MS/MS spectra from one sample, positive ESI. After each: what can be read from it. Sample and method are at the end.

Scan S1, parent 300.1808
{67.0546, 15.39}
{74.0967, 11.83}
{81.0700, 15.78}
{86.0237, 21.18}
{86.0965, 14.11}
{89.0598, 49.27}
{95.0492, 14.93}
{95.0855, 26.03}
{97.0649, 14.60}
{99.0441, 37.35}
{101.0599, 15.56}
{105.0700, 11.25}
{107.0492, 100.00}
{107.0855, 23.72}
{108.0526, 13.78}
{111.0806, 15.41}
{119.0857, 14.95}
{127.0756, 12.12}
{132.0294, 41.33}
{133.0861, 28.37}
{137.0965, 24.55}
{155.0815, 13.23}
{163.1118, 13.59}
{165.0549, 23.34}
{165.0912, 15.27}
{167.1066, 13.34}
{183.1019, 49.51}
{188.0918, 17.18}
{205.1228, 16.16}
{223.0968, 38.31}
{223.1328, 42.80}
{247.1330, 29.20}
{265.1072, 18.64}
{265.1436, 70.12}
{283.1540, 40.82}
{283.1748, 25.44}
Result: Ion formula C15H26NO5+; adduct and structure open. (p = 1.00). RT = 3.3 min.
Fragment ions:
- 283.1540 = C15H23O5+ loss of NH3
- 265.1436 = C15H21O4+ loss of H2O + NH3
- 247.1330 = C15H19O3+ loss of 2 H2O + NH3
- 223.1328 = C13H19O3+ loss of C2H7NO2
- 223.0968 = C12H15O4+ loss of C3H11NO
- 205.1228 = C13H17O2+ loss of C2H9NO3
- 188.0918 = C8H14NO4+ loss of C7H12O
- 183.1019 = C10H15O3+ loss of C5H11NO2
- 167.1066 = C10H15O2+ loss of C5H11NO3
- 165.0912 = C10H13O2+ loss of C5H13NO3
- 165.0549 = C9H9O3+ loss of C6H17NO2
- 163.1118 = C11H15O+ loss of C4H11NO4
- 137.0965 = C9H13O+ loss of C6H13NO4
- 133.0861 = C6H13O3+ loss of C9H13NO2
- 127.0756 = C7H11O2+ loss of C8H15NO3
- 119.0857 = C9H11+ loss of C6H15NO5
- 111.0806 = C7H11O+ loss of C8H15NO4
- 107.0855 = C8H11+ loss of C7H15NO5
- 107.0492 = C7H7O+ loss of C8H19NO4
- 105.0700 = C8H9+ loss of C7H17NO5
- 101.0599 = C5H9O2+ loss of C10H17NO3
- 99.0441 = C5H7O2+
- 97.0649 = C6H9O+
- 95.0855 = C7H11+
- 95.0492 = C6H7O+
- 89.0598 = C4H9O2+
- 81.0700 = C6H9+
- 67.0546 = C5H7+

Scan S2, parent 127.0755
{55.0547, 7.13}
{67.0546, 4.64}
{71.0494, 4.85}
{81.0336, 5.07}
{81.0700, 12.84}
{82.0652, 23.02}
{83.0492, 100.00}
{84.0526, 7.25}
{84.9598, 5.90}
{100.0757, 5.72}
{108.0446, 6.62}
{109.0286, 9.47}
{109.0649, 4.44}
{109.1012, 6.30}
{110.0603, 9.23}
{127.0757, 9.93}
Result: Ion formula C7H11O2+; adduct and structure open. (p = 1.00). RT = 3.3 min.
Fragment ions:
- 127.0757 = C7H11O2+ precursor
- 109.0649 = C7H9O+ loss of H2O
- 83.0492 = C5H7O+ loss of C2H4O
- 81.0700 = C6H9+ loss of CH2O2
- 81.0336 = C5H5O+ loss of C2H6O
- 71.0494 = C4H7O+ loss of C3H4O
- 67.0546 = C5H7+ loss of C2H4O2
- 55.0547 = C4H7+ loss of C3H4O2

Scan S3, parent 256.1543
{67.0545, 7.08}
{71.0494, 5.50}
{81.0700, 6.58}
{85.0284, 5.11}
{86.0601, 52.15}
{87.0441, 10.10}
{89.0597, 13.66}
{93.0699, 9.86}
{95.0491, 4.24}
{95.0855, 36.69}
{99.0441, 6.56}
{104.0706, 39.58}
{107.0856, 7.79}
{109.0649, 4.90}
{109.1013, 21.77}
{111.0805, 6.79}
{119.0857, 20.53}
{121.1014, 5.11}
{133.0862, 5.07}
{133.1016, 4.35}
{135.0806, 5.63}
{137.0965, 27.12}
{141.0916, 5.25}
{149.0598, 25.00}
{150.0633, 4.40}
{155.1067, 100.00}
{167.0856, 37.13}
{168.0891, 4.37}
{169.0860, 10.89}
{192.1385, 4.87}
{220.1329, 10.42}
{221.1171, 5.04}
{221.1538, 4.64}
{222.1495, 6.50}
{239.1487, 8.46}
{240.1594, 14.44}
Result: Best ion formula, uncertain: C13H22NO4+. (p = 0.81). RT = 3.3 min.
Fragment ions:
- 221.1171 = C13H17O3+ loss of H2O + NH3
- 220.1329 = C13H18NO2+ loss of 2 H2O
- 192.1385 = C12H18NO+ loss of CH2O2 + H2O
- 169.0860 = C9H13O3+ loss of C4H9NO
- 167.0856 = C13H11+ loss of H11NO4
- 155.1067 = C9H15O2+ loss of C4H7NO2
- 141.0916 = C8H13O2+ loss of C5H9NO2
- 137.0965 = C9H13O+ loss of C4H9NO3
- 135.0806 = C9H11O+ loss of C4H11NO3
- 133.1016 = C10H13+ loss of C3H9NO4
- 133.0862 = C6H13O3+ loss of C7H9NO
- 121.1014 = C9H13+ loss of C4H9NO4
- 119.0857 = C9H11+ loss of C4H11NO4
- 111.0805 = C7H11O+ loss of C6H11NO3
- 109.1013 = C8H13+ loss of C5H9NO4
- 109.0649 = C7H9O+ loss of C6H13NO3
- 107.0856 = C8H11+ loss of C5H11NO4
- 104.0706 = C4H10NO2+ loss of C9H12O2
- 99.0441 = C5H7O2+ loss of C8H15NO2
- 95.0855 = C7H11+ loss of C6H11NO4
- 95.0491 = C6H7O+ loss of C7H15NO3
- 93.0699 = C7H9+ loss of C6H13NO4
- 89.0597 = C4H9O2+ loss of C9H13NO2
- 87.0441 = C4H7O2+ loss of C9H15NO2
- 86.0601 = C4H8NO+ loss of C9H14O3
- 85.0284 = C4H5O2+ loss of C9H17NO2
- 81.0700 = C6H9+ loss of C7H13NO4
- 71.0494 = C4H7O+ loss of C9H15NO3
- 67.0545 = C5H7+ loss of C8H15NO4

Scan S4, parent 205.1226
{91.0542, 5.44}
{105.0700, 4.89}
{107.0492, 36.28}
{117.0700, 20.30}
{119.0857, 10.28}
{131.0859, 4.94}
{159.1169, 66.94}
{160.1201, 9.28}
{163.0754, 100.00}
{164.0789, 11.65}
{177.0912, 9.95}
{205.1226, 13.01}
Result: Ion formula C13H17O2+; adduct and structure open. Likely class: Phenylpropanoic acids. (p = 1.00). RT = 3.4 min.
Fragment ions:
- 205.1226 = C13H17O2+ precursor
- 177.0912 = C11H13O2+ loss of C2H4
- 163.0754 = C10H11O2+ loss of C3H6
- 159.1169 = C12H15+ loss of CH2O2
- 131.0859 = C10H11+ loss of C3H6O2
- 119.0857 = C9H11+ loss of C4H6O2
- 117.0700 = C9H9+ loss of C4H8O2
- 107.0492 = C7H7O+ loss of C6H10O
- 105.0700 = C8H9+ loss of C5H8O2
- 91.0542 = C7H7+ loss of C6H10O2

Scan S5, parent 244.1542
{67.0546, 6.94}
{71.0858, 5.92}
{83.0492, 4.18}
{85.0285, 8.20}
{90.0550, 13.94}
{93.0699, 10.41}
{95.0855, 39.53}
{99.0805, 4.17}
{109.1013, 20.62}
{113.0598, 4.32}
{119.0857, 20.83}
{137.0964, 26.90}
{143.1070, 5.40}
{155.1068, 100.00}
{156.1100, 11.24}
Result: Ion formula C12H22NO4+; adduct and structure open. (p = 1.00). RT = 3.4 min.
Fragment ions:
- 155.1068 = C9H15O2+ loss of C3H7NO2
- 143.1070 = C8H15O2+ loss of C4H7NO2
- 137.0964 = C9H13O+ loss of C3H9NO3
- 119.0857 = C9H11+ loss of C3H11NO4
- 113.0598 = C6H9O2+ loss of C6H13NO2
- 109.1013 = C8H13+ loss of C4H9NO4
- 99.0805 = C6H11O+ loss of C6H11NO3
- 95.0855 = C7H11+ loss of C5H11NO4
- 93.0699 = C7H9+ loss of C5H13NO4
- 90.0550 = C3H8NO2+ loss of C9H14O2
- 85.0285 = C4H5O2+ loss of C8H17NO2
- 83.0492 = C5H7O+ loss of C7H15NO3
- 71.0858 = C5H11+ loss of C7H11NO4
- 67.0546 = C5H7+ loss of C7H15NO4

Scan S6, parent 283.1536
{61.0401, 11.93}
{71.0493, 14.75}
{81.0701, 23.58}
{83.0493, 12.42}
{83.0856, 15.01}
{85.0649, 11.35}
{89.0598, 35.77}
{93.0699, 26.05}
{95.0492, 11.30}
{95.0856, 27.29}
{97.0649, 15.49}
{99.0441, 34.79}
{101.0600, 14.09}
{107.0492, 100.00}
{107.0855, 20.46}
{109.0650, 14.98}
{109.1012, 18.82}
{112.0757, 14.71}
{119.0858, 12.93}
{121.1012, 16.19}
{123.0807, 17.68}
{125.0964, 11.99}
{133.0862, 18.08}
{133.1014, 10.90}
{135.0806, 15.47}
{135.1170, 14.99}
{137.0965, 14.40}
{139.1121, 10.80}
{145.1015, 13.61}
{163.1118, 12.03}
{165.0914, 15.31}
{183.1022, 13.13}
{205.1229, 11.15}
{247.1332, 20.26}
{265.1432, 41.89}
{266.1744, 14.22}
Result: Ion formula C15H23O5+; adduct and structure open. (p = 1.00) Co-elutes with S1, which gives this ion as a fragment: possibly formed in the source. RT = 3.4 min.
Fragment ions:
- 265.1432 = C15H21O4+ loss of H2O
- 247.1332 = C15H19O3+ loss of 2 H2O
- 205.1229 = C13H17O2+ loss of C2H6O3
- 183.1022 = C10H15O3+ loss of C5H8O2
- 165.0914 = C10H13O2+ loss of C5H10O3
- 163.1118 = C11H15O+ loss of C4H8O4
- 145.1015 = C11H13+ loss of C4H10O5
- 139.1121 = C9H15O+ loss of C6H8O4
- 137.0965 = C9H13O+ loss of C6H10O4
- 135.1170 = C10H15+ loss of C5H8O5
- 135.0806 = C9H11O+ loss of C6H12O4
- 133.1014 = C10H13+ loss of C5H10O5
- 133.0862 = C6H13O3+ loss of C9H10O2
- 125.0964 = C8H13O+ loss of C7H10O4
- 123.0807 = C8H11O+ loss of C7H12O4
- 121.1012 = C9H13+ loss of C6H10O5
- 119.0858 = C9H11+ loss of C6H12O5
- 109.1012 = C8H13+ loss of C7H10O5
- 109.0650 = C7H9O+ loss of C8H14O4
- 107.0855 = C8H11+ loss of C7H12O5
- 107.0492 = C7H7O+ loss of C8H16O4
- 101.0600 = C5H9O2+ loss of C10H14O3
- 99.0441 = C5H7O2+ loss of C10H16O3
- 97.0649 = C6H9O+ loss of C9H14O4
- 95.0856 = C7H11+ loss of C8H12O5
- 95.0492 = C6H7O+ loss of C9H16O4
- 93.0699 = C7H9+ loss of C8H14O5
- 89.0598 = C4H9O2+ loss of C11H14O3
- 85.0649 = C5H9O+ loss of C10H14O4
- 83.0856 = C6H11+
- 83.0493 = C5H7O+
- 81.0701 = C6H9+
- 71.0493 = C4H7O+

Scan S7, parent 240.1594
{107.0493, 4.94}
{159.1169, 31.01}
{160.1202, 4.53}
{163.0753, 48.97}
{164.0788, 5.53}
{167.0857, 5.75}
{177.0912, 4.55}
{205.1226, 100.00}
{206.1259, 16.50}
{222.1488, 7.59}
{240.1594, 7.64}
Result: Ion formula C13H22NO3+; adduct and structure open. Likely class: Phenylpropanoic acids. (p = 1.00). RT = 3.4 min.
Fragment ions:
- 240.1594 = C13H22NO3+ precursor
- 222.1488 = C13H20NO2+ loss of H2O
- 205.1226 = C13H17O2+ loss of H2O + NH3
- 177.0912 = C11H13O2+ loss of C2H9NO
- 163.0753 = C10H11O2+ loss of C3H11NO
- 159.1169 = C12H15+ loss of CH7NO3
- 107.0493 = C7H7O+ loss of C6H15NO2

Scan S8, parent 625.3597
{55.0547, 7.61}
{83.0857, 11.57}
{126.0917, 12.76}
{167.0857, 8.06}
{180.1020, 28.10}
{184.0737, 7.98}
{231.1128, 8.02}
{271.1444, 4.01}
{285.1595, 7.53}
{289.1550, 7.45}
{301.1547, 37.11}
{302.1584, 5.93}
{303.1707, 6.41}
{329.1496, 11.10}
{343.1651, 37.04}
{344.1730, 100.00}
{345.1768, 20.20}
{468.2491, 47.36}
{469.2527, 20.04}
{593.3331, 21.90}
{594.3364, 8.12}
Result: C34H49N4O7+; most likely C34H48N4O7 as [M+H]+. No structure assigned. Likely class: Tetrapyrroles and derivatives. (p = 0.96). RT = 3.4 min.
Fragment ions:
- 593.3331 = C33H45N4O6+ loss of CH4O
- 468.2491 = C26H34N3O5+ loss of C8H15NO2
- 344.1730 = C19H24N2O4+•
- 343.1651 = C19H23N2O4+
- 329.1496 = C18H21N2O4+
- 303.1707 = C17H23N2O3+
- 301.1547 = C17H21N2O3+
- 289.1550 = C16H21N2O3+
- 285.1595 = C17H21N2O2+
- 271.1444 = C16H19N2O2+
- 231.1128 = C13H15N2O2+
- 180.1020 = C10H14NO2+
- 167.0857 = C13H11+
- 126.0917 = C7H12NO+
- 83.0857 = C6H11+
- 55.0547 = C4H7+

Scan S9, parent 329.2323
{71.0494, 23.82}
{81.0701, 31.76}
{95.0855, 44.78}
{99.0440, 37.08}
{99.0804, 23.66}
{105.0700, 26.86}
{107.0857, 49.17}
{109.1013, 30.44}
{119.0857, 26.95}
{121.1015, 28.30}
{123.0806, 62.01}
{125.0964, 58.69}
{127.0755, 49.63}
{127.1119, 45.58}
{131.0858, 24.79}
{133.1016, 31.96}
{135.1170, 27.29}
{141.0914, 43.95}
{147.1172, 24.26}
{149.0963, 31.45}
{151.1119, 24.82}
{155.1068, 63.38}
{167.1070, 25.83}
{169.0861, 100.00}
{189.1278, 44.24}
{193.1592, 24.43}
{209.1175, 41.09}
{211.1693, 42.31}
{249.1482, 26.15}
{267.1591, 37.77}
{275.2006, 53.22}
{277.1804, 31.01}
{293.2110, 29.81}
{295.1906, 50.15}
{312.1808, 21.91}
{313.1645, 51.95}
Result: Best ion formula, uncertain: C18H33O5+. (p = 0.87). RT = 3.5 min.
Fragment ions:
- 295.1906 = C17H27O4+ loss of CH6O
- 293.2110 = C18H29O3+ loss of 2 H2O
- 277.1804 = C17H25O3+ loss of CH8O2
- 275.2006 = C18H27O2+ loss of 3 H2O
- 267.1591 = C15H23O4+ loss of C3H10O
- 249.1482 = C15H21O3+ loss of C3H12O2
- 211.1693 = C13H23O2+ loss of C5H10O3
- 193.1592 = C13H21O+ loss of C5H12O4
- 169.0861 = C9H13O3+ loss of C9H20O2
- 167.1070 = C10H15O2+ loss of C8H18O3
- 155.1068 = C9H15O2+ loss of C9H18O3
- 151.1119 = C10H15O+ loss of C8H18O4
- 149.0963 = C10H13O+ loss of C8H20O4
- 147.1172 = C11H15+ loss of C7H18O5
- 141.0914 = C8H13O2+ loss of C10H20O3
- 135.1170 = C10H15+ loss of C8H18O5
- 133.1016 = C10H13+ loss of C8H20O5
- 131.0858 = C10H11+ loss of C8H22O5
- 127.1119 = C8H15O+
- 127.0755 = C7H11O2+
- 125.0964 = C8H13O+
- 123.0806 = C8H11O+
- 121.1015 = C9H13+
- 119.0857 = C9H11+
- 109.1013 = C8H13+
- 107.0857 = C8H11+
- 105.0700 = C8H9+
- 99.0804 = C6H11O+
- 99.0440 = C5H7O2+
- 95.0855 = C7H11+
- 81.0701 = C6H9+
- 71.0494 = C4H7O+

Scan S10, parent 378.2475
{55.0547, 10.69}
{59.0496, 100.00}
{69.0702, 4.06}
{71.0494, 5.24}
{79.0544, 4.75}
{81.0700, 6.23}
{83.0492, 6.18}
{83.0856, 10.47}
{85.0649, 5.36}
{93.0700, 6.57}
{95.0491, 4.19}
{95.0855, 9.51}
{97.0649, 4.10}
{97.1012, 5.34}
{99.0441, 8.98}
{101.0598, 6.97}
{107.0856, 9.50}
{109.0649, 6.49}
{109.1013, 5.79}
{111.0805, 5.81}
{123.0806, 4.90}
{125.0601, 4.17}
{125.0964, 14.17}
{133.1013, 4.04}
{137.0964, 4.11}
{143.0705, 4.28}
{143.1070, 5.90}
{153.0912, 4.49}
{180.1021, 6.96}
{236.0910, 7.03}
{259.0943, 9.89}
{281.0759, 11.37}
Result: C18H36NO7+; most likely C18H32O7 as [M+NH4]+. No structure assigned. (p = 0.96). RT = 3.5 min.
Fragment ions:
- 180.1021 = C10H14NO2+ loss of C8H22O5
- 153.0912 = C9H13O2+
- 143.1070 = C8H15O2+
- 143.0705 = C7H11O3+
- 137.0964 = C9H13O+
- 133.1013 = C10H13+
- 125.0964 = C8H13O+
- 125.0601 = C7H9O2+
- 123.0806 = C8H11O+
- 111.0805 = C7H11O+
- 109.1013 = C8H13+
- 109.0649 = C7H9O+
- 107.0856 = C8H11+
- 101.0598 = C5H9O2+
- 99.0441 = C5H7O2+
- 97.1012 = C7H13+
- 97.0649 = C6H9O+
- 95.0855 = C7H11+
- 95.0491 = C6H7O+
- 93.0700 = C7H9+
- 85.0649 = C5H9O+
- 83.0856 = C6H11+
- 83.0492 = C5H7O+
- 81.0700 = C6H9+
- 79.0544 = C6H7+
- 71.0494 = C4H7O+
- 69.0702 = C5H9+
- 59.0496 = C3H7O+
- 55.0547 = C4H7+

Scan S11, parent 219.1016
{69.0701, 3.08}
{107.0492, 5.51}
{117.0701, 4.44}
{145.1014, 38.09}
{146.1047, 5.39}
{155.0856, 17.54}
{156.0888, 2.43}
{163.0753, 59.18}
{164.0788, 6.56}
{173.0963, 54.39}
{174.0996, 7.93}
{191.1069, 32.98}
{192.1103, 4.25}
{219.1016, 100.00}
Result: Ion formula C13H15O3+; adduct and structure open. (p = 1.00). RT = 3.5 min.
Fragment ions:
- 219.1016 = C13H15O3+ precursor
- 191.1069 = C12H15O2+ loss of CO
- 173.0963 = C12H13O+ loss of CH2O2
- 163.0753 = C10H11O2+ loss of C3H4O
- 155.0856 = C12H11+ loss of CH2O2 + H2O
- 145.1014 = C11H13+ loss of C2H2O3
- 117.0701 = C9H9+ loss of C4H6O3
- 107.0492 = C7H7O+ loss of C6H8O2
- 69.0701 = C5H9+ loss of C8H6O3

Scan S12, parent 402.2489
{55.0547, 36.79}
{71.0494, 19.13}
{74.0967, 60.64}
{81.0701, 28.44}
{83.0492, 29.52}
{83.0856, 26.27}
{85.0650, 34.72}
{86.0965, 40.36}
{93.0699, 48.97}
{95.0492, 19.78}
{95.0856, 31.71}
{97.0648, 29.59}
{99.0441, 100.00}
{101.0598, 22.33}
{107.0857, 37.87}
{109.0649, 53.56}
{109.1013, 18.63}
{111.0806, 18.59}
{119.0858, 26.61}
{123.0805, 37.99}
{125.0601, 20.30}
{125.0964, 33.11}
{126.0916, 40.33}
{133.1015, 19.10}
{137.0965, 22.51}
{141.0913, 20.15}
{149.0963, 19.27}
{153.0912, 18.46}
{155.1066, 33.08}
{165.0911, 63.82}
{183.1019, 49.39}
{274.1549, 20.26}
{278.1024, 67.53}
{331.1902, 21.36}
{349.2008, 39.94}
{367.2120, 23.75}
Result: Ion formula C20H36NO7+; adduct and structure open. (p = 0.91). RT = 3.5 min.
Fragment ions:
- 367.2120 = C20H31O6+ loss of H2O + NH3
- 349.2008 = C20H29O5+ loss of 2 H2O + NH3
- 331.1902 = C20H27O4+ loss of H9NO3
- 183.1019 = C10H15O3+
- 165.0911 = C10H13O2+
- 155.1066 = C9H15O2+
- 153.0912 = C9H13O2+
- 149.0963 = C10H13O+
- 141.0913 = C8H13O2+
- 137.0965 = C9H13O+
- 133.1015 = C10H13+
- 125.0964 = C8H13O+
- 125.0601 = C7H9O2+
- 123.0805 = C8H11O+
- 119.0858 = C9H11+
- 111.0806 = C7H11O+
- 109.1013 = C8H13+
- 109.0649 = C7H9O+
- 107.0857 = C8H11+
- 101.0598 = C5H9O2+
- 99.0441 = C5H7O2+
- 97.0648 = C6H9O+
- 95.0856 = C7H11+
- 95.0492 = C6H7O+
- 93.0699 = C7H9+
- 85.0650 = C5H9O+
- 83.0856 = C6H11+
- 83.0492 = C5H7O+
- 81.0701 = C6H9+
- 71.0494 = C4H7O+
- 55.0547 = C4H7+

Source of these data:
Source: Homo sapiens
Acquired on: Q Exactive
Study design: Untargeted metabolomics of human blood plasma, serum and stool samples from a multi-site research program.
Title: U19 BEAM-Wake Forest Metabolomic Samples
